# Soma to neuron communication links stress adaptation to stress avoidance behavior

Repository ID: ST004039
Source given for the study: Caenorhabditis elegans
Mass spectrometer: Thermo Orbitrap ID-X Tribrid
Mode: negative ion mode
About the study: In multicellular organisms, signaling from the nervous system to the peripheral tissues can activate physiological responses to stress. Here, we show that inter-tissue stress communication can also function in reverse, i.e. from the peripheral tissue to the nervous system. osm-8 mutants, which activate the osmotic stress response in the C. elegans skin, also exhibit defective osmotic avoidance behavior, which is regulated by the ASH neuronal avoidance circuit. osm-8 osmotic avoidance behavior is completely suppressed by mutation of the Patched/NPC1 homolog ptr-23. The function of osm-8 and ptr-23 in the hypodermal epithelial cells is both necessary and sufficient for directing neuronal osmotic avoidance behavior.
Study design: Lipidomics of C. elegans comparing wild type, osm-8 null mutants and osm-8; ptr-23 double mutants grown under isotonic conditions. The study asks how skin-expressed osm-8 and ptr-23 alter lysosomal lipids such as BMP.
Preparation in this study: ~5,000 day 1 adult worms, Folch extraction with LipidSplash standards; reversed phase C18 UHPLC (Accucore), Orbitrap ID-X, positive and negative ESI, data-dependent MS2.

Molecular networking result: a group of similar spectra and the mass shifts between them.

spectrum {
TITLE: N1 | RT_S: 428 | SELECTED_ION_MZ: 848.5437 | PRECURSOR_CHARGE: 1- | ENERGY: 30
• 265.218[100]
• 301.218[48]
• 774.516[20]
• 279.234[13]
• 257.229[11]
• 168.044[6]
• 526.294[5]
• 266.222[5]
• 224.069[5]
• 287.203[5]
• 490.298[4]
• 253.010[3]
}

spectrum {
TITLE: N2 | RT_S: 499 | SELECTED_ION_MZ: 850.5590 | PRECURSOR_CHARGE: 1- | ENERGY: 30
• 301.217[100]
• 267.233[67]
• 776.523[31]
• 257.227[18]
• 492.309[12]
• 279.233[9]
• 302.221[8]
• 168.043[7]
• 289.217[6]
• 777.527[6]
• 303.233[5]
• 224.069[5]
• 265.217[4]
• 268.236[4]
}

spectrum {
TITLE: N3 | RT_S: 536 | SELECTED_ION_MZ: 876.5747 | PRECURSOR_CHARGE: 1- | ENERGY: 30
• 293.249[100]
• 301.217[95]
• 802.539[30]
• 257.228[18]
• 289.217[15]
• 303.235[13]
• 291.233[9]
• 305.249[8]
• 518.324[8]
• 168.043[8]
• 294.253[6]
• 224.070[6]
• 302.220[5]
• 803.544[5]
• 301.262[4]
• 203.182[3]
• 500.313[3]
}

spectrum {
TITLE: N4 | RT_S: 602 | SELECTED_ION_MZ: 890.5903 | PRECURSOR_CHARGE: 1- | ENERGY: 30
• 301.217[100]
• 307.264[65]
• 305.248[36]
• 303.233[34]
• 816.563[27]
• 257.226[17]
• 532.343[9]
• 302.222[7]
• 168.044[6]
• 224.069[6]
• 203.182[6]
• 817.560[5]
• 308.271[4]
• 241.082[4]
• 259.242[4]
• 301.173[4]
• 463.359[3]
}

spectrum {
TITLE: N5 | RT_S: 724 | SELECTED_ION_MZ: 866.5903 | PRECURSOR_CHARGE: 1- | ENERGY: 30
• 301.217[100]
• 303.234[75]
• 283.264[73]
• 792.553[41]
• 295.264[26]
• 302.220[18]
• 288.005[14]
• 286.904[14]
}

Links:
N3 vs N2: delta m/z 26.016, +C2H2
N4 vs N2: delta m/z 40.031, +C3H4
N2 vs N1: delta m/z 2.015, +H2
N5 vs N2: delta m/z 16.031, +CH4

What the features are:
N2: Lipid: PC 17:1_20:5 (C45H78NO8P, [M+CH3COO]-). Chain lengths come from the fragments; sn-positions and double-bond positions are open.
N3: Head-group and chain ions give phosphatidylcholine: PC 19:2_20:5, C47H80NO8P, [M+CH3COO]-. Chain lengths come from the fragments; sn-positions and double-bond positions are open.
N4: Ion C50H85NO10P-, likely [M+CH3COO]- of C48H82NO8P; structure open. Estimated probability 0.97.
N1: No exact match. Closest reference: PC 38:7 ([M+CH3COO]- 862.5604), shifted by -14.0157 (-CH2). Likely C45H76NO8P, observed as [M+CH3COO]-. The scaffold is a hypothesis.
N5: [M+CH3COO]- of PC 18:0_20:5, C46H82NO8P (rule-based lipid annotation). Chain lengths come from the fragments; sn-positions and double-bond positions are open.
